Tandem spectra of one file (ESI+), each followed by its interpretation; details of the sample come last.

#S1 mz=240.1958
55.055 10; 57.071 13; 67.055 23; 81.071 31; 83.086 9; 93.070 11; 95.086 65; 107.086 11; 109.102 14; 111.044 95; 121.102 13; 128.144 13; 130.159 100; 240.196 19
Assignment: Ion formula C14H26NO2+; adduct and structure open. Estimated probability 0.99. Retention time: 7.9 min.
Peak assignments: 240.196: C14H26NO2+ (precursor) | 121.102: C9H13+ | 111.044: C6H7O2+ | 109.102: C8H13+ | 107.086: C8H11+ | 95.086: C7H11+ | 93.070: C7H9+ | 83.086: C6H11+ | 81.071: C6H9+ | 67.055: C5H7+ | 57.071: C4H9+ | 55.055: C4H7+

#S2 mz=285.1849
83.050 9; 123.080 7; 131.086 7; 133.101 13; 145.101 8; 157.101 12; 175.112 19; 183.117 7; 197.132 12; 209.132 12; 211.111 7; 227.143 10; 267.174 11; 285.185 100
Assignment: Ion formula C19H25O2+; adduct and structure open. Estimated probability 1.00. Retention time: 8.4 min.
Peak assignments: 285.185: C19H25O2+ (precursor) | 227.143: C16H19O+ (loss of C3H6O) | 209.132: C16H17+ (loss of C3H8O2) | 183.117: C14H15+ | 175.112: C12H15O+ | 157.101: C12H13+ | 145.101: C11H13+ | 133.101: C10H13+ | 131.086: C10H11+ | 123.080: C8H11O+ | 83.050: C5H7O+
Ranked candidates: Androsta-4,6-diene-3,17-dione, CC12CCC3C(C=CC4=CC(=O)CCC43C)C1CCC2=O as [M+H]+ (25%) | 6beta-hydroxyandrost-4-ene-3,17-dione, CC12CCC3C(CC(O)C4=CC(=O)CCC43C)C1CCC2=O as [M+H-H2O]+ (4%) | CC12CCC3C4(C)CCC(=O)C=C4CCC3(O)C1CCC2=O as [M+H-H2O]+ (3%) | something else (68%)

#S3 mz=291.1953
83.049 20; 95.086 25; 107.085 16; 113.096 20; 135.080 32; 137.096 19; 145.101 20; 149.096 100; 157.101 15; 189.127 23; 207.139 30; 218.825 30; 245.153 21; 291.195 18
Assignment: Ion formula C18H27O3+; adduct and structure open. Estimated probability 1.00. Retention time: 7.0 min.
Peak assignments: 291.195: C18H27O3+ (precursor) | 245.153: C16H21O2+ (loss of C2H6O) | 207.139: C13H19O2+ (loss of C5H8O) | 189.127: C13H17O+ | 157.101: C12H13+ | 149.096: C10H13O+ | 145.101: C11H13+ | 137.096: C9H13O+ | 135.080: C9H11O+ | 113.096: C7H13O+ | 107.085: C8H11+ | 95.086: C7H11+ | 83.049: C5H7O+

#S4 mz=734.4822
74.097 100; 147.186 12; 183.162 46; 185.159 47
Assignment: Unknown. Retention time: 8.6 min.

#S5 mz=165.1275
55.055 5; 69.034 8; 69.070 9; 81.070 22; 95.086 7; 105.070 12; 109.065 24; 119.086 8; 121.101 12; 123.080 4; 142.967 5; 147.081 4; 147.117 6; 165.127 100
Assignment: Ion formula C11H17O+; adduct and structure open. Estimated probability 1.00. Retention time: 8.0 min.
Peak assignments: 165.127: C11H17O+ (precursor) | 147.117: C11H15+ (loss of H2O) | 123.080: C8H11O+ (loss of C3H6) | 121.101: C9H13+ (loss of C2H4O) | 119.086: C9H11+ (loss of C2H6O) | 109.065: C7H9O+ (loss of C4H8) | 105.070: C8H9+ (loss of C3H8O) | 95.086: C7H11+ (loss of C4H6O) | 81.070: C6H9+ (loss of C5H8O) | 69.070: C5H9+ (loss of C6H8O) | 69.034: C4H5O+ (loss of C7H12) | 55.055: C4H7+

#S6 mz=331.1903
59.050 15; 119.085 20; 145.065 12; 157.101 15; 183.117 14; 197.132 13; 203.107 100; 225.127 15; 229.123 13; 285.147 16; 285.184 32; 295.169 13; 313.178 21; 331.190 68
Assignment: Ion formula C20H27O4+; adduct and structure open. Estimated probability 0.99. Retention time: 7.4 min.
Peak assignments: 331.190: C20H27O4+ (precursor) | 295.169: C20H23O2+ (loss of 2 H2O) | 229.123: C15H17O2+ | 203.107: C13H15O2+ | 183.117: C14H15+ | 157.101: C12H13+ | 145.065: C10H9O+ | 119.085: C9H11+ | 59.050: C3H7O+

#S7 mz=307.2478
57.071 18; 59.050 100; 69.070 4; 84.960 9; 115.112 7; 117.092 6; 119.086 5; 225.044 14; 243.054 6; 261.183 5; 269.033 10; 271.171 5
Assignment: C16H35O5+; most likely C16H34O5 as [M+H]+. No structure assigned. Estimated probability 0.95. Retention time: 8.2 min.
Peak assignments: 119.086: C9H11+ | 117.092: C6H13O2+ | 115.112: C7H15O+ | 69.070: C5H9+ | 59.050: C3H7O+ | 57.071: C4H9+
Ranked candidates for C16H34O5 [M+H]+: CCCCOCC(C)OCC(C)OCC(C)OCC(C)O (30%) | 3-[3-[3-(3-butoxypropoxy)propoxy]propoxy]propan-1-ol, CCCCOCCCOCCCOCCCOCCCO (24%) | 2-[2-[2-(2-butoxypropoxy)propoxy]propoxy]propan-1-ol, CCCCOC(C)COC(C)COC(C)COC(C)CO (5%) | something else (41%)

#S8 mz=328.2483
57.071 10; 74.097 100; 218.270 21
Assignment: Ion formula C18H34NO4+; adduct and structure open. Estimated probability 0.97. Retention time: 7.7 min.
Peak assignments: 74.097: C4H12N+ | 57.071: C4H9+

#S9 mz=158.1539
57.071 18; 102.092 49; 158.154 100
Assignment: C9H20NO+; most likely C9H19NO as [M+H]+. No structure assigned. Estimated probability 0.98. Retention time: 7.3 min.
Peak assignments: 158.154: C9H20NO+ (precursor) | 102.092: C5H12NO+ (loss of C4H8) | 57.071: C4H9+

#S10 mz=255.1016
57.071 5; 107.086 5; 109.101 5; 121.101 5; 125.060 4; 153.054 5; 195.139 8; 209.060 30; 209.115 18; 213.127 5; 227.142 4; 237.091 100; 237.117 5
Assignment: C16H15O3+; most likely C16H14O3 as [M+H]+. No structure assigned. Estimated probability 0.92. Retention time: 8.6 min.
Peak assignments: 237.091: C16H13O2+ (loss of H2O) | 209.060: C14H9O2+ (loss of C2H6O) | 153.054: C8H9O3+ | 125.060: C7H9O2+ | 107.086: C8H11+ | 57.071: C4H9+

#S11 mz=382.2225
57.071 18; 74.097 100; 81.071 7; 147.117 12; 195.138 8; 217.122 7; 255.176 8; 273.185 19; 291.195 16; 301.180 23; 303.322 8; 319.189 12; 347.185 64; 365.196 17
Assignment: Ion formula C20H32NO6+; adduct and structure open. Estimated probability 1.00. Retention time: 7.5 min.
Peak assignments: 365.196: C20H29O6+ (loss of NH3) | 347.185: C20H27O5+ (loss of H2O + NH3) | 301.180: C19H25O3+ (loss of CH7NO3) | 273.185: C18H25O2+ | 195.138: C12H19O2+ | 147.117: C11H15+ | 81.071: C6H9+ | 57.071: C4H9+

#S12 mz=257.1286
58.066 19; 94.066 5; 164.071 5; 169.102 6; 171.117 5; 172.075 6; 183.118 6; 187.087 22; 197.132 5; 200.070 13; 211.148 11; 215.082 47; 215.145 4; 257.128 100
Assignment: Ion formula C15H17N2O2+; adduct and structure open. Estimated probability 1.00. Retention time: 8.3 min.
Peak assignments: 257.128: C15H17N2O2+ (precursor) | 215.082: C12H11N2O2+ (loss of C3H6) | 200.070: C12H10NO2+ (loss of C3H7N) | 187.087: C11H11N2O+ (loss of C4H6O) | 183.118: C14H15+ (loss of CH2N2O2) | 172.075: C11H10NO+ (loss of C4H7NO) | 171.117: C13H15+ (loss of C2H2N2O2) | 169.102: C13H13+ (loss of C2H4N2O2) | 164.071: C9H10NO2+ (loss of C6H7N) | 94.066: C6H8N+ | 58.066: C3H8N+

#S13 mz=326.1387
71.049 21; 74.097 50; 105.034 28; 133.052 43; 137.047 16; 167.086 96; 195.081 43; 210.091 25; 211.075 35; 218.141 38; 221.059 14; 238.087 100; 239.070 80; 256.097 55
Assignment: Ion formula C19H20NO4+; adduct and structure open. Estimated probability 0.99. Retention time: 7.0 min.
Peak assignments: 256.097: C15H14NO3+ (loss of C4H6O) | 239.070: C15H11O3+ (loss of C4H9NO) | 238.087: C15H12NO2+ (loss of C4H8O2) | 211.075: C14H11O2+ | 195.081: C14H11O+ | 167.086: C13H11+ | 137.047: C7H7NO2+• | 133.052: C8H7NO+• | 105.034: C7H5O+ | 74.097: C4H12N+ | 71.049: C4H7O+

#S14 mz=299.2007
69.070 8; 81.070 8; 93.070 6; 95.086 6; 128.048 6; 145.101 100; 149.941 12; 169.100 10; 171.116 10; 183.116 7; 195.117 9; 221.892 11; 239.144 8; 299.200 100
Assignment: Ion formula C20H27O2+; adduct and structure open. Estimated probability 0.93. Retention time: 8.8 min.
Peak assignments: 299.200: C20H27O2+ (precursor) | 239.144: C17H19O+ (loss of C3H8O) | 195.117: C15H15+ | 171.116: C13H15+ | 145.101: C11H13+ | 95.086: C7H11+ | 93.070: C7H9+ | 81.070: C6H9+ | 69.070: C5H9+
Ranked candidates for C20H26O2 [M+H]+: CCC12CCC3C(C=CC4=CC(=O)CCC43C)C1CCC2=O (14%) | CCC1CCc2cc(C3CCC4(COC(=O)C4)C3)ccc2C1 (4%) | something else (82%)

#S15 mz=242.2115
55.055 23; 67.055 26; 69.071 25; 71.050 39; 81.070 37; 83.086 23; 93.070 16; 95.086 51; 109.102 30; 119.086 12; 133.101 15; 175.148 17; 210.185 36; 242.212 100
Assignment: Ion formula C14H28NO2+; adduct and structure open. Estimated probability 1.00. Retention time: 8.7 min.
Peak assignments: 242.212: C14H28NO2+ (precursor) | 210.185: C13H24NO+ (loss of CH4O) | 175.148: C13H19+ (loss of CH9NO2) | 133.101: C10H13+ | 119.086: C9H11+ | 109.102: C8H13+ | 95.086: C7H11+ | 93.070: C7H9+ | 83.086: C6H11+ | 81.070: C6H9+ | 71.050: C4H7O+ | 69.071: C5H9+ | 67.055: C5H7+ | 55.055: C4H7+

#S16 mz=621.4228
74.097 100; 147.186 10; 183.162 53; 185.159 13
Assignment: Not annotated. Retention time: 8.6 min.

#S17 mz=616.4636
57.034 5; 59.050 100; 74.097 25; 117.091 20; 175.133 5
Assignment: Ion formula C30H66NO11+; adduct and structure open. Class: Organooxygen compounds. Estimated probability 0.97. Retention time: 8.2 min.
Peak assignments: 175.133: C9H19O3+ | 117.091: C6H13O2+ | 59.050: C3H7O+ | 57.034: C3H5O+

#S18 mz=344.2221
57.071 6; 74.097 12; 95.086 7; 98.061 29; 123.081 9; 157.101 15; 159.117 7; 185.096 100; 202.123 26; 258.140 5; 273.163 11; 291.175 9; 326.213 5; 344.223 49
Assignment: Best ion formula, uncertain: C21H30NO3+. Estimated probability 0.85. Retention time: 7.4 min.
Peak assignments: 344.223: C21H30NO3+ (precursor) | 326.213: C21H28NO2+ (loss of H2O) | 291.175: C21H23O+ (loss of 2 H2O + NH3) | 202.123: C13H16NO+ | 185.096: C13H13O+ | 159.117: C12H15+ | 157.101: C12H13+ | 123.081: C8H11O+ | 98.061: C5H8NO+ | 95.086: C7H11+ | 74.097: C4H12N+ | 57.071: C4H9+

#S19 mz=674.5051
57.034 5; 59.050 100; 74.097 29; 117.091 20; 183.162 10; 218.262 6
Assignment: Ion formula C33H72NO12+; adduct and structure open. Class: Organooxygen compounds. Estimated probability 0.97. Retention time: 8.9 min.
Peak assignments: 117.091: C6H13O2+ | 59.050: C3H7O+ | 57.034: C3H5O+

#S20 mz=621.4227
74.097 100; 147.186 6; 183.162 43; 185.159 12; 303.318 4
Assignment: No annotation. Retention time: 7.0 min.

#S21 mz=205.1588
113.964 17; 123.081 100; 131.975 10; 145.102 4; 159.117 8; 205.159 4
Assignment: Ion formula C14H21O+; adduct and structure open. Estimated probability 1.00. Retention time: 8.9 min.
Peak assignments: 205.159: C14H21O+ (precursor) | 159.117: C12H15+ (loss of C2H6O) | 145.102: C11H13+ (loss of C3H8O) | 123.081: C8H11O+ (loss of C6H10)

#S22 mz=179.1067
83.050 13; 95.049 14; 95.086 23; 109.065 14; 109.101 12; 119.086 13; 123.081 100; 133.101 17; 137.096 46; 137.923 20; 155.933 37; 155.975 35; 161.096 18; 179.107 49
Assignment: Ion formula C11H15O2+; adduct and structure open. Estimated probability 0.99. Retention time: 8.7 min.
Peak assignments: 179.107: C11H15O2+ (precursor) | 161.096: C11H13O+ (loss of H2O) | 137.096: C9H13O+ (loss of C2H2O) | 133.101: C10H13+ (loss of CH2O2) | 123.081: C8H11O+ (loss of C3H4O) | 119.086: C9H11+ (loss of C2H4O2) | 109.101: C8H13+ (loss of C3H2O2) | 109.065: C7H9O+ (loss of C4H6O) | 95.086: C7H11+ (loss of C4H4O2) | 95.049: C6H7O+ (loss of C5H8O) | 83.050: C5H7O+ (loss of C6H8O)

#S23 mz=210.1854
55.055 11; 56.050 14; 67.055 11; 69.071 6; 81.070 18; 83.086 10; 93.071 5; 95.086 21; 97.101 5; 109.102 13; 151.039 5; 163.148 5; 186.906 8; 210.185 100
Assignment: Ion formula C13H24NO+; adduct and structure open. Estimated probability 0.99. Retention time: 8.4 min.
Peak assignments: 210.185: C13H24NO+ (precursor) | 163.148: C12H19+ (loss of CH5NO) | 109.102: C8H13+ | 97.101: C7H13+ | 95.086: C7H11+ | 93.071: C7H9+ | 83.086: C6H11+ | 81.070: C6H9+ | 69.071: C5H9+ | 67.055: C5H7+ | 56.050: C3H6N+ | 55.055: C4H7+
Ranked candidates for C13H25NO2 [M+H-H2O]+: 13-aminotridec-8-enoic acid, NCCCCC=CCCCCCCC(=O)O (10%) | something else (90%)

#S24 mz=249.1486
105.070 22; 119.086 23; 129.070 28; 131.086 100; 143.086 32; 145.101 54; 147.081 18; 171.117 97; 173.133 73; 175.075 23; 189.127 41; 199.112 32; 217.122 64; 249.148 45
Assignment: C15H21O3+; most likely C15H20O3 as [M+H]+. No structure assigned. Estimated probability 0.73. Retention time: 7.5 min.
Peak assignments: 249.148: C15H21O3+ (precursor) | 217.122: C14H17O2+ (loss of CH4O) | 199.112: C14H15O+ (loss of CH6O2) | 189.127: C13H17O+ (loss of C2H4O2) | 175.075: C11H11O2+ (loss of C4H10O) | 173.133: C13H17+ (loss of C2H4O3) | 171.117: C13H15+ (loss of C2H6O3) | 147.081: C10H11O+ | 145.101: C11H13+ | 143.086: C11H11+ | 131.086: C10H11+ | 129.070: C10H9+ | 119.086: C9H11+ | 105.070: C8H9+

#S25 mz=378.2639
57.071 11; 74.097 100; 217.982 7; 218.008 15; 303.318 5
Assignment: Ion formula C22H36NO4+; adduct and structure open. Estimated probability 0.99. Retention time: 7.9 min.
Peak assignments: 74.097: C4H12N+ | 57.071: C4H9+

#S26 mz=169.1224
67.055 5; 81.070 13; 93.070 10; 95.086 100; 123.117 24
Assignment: Ion formula C10H17O2+; adduct and structure open. Estimated probability 1.00. Retention time: 6.9 min.
Peak assignments: 123.117: C9H15+ (loss of CH2O2) | 95.086: C7H11+ (loss of C3H6O2) | 93.070: C7H9+ (loss of C3H8O2) | 81.070: C6H9+ (loss of C4H8O2) | 67.055: C5H7+

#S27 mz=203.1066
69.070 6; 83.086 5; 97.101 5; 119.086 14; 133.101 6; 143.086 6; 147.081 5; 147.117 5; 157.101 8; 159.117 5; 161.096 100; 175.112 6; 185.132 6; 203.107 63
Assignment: Ion formula C13H15O2+; adduct and structure open. Estimated probability 1.00. Retention time: 7.3 min.
Peak assignments: 203.107: C13H15O2+ (precursor) | 175.112: C12H15O+ (loss of CO) | 161.096: C11H13O+ (loss of C2H2O) | 159.117: C12H15+ (loss of CO2) | 157.101: C12H13+ (loss of CH2O2) | 147.117: C11H15+ (loss of C2O2) | 147.081: C10H11O+ (loss of C3H4O) | 143.086: C11H11+ (loss of C2H4O2) | 133.101: C10H13+ (loss of C3H2O2) | 119.086: C9H11+ (loss of C4H4O2) | 83.086: C6H11+ | 69.070: C5H9+

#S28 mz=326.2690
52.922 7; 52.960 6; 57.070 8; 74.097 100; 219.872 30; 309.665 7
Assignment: Ion formula C19H36NO3+; adduct and structure open. Estimated probability 0.97. Retention time: 8.1 min.
Peak assignments: 74.097: C4H12N+ | 57.070: C4H9+

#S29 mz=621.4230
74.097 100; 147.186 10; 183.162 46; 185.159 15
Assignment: Unknown. Retention time: 8.7 min.

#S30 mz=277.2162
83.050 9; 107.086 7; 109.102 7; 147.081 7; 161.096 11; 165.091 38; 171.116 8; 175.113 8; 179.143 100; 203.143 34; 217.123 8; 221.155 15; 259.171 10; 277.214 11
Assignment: Ion formula C18H29O2+; adduct and structure open. Estimated probability 0.98. Retention time: 8.5 min.
Peak assignments: 277.214: C18H29O2+ (precursor) | 221.155: C14H21O2+ (loss of C4H8) | 203.143: C14H19O+ (loss of C4H10O) | 179.143: C12H19O+ (loss of C6H10O) | 175.113: C12H15O+ | 165.091: C10H13O2+ | 161.096: C11H13O+ | 147.081: C10H11O+ | 109.102: C8H13+ | 107.086: C8H11+ | 83.050: C5H7O+

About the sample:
Source given for the study: environmental samples
Mass spectrometer: Q Exactive
Study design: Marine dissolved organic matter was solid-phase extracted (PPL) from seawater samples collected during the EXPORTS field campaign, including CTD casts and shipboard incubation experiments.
Method: LC-MS/MS positive mode, Q Exactive
Setting: shipboard incubation experiment
Material: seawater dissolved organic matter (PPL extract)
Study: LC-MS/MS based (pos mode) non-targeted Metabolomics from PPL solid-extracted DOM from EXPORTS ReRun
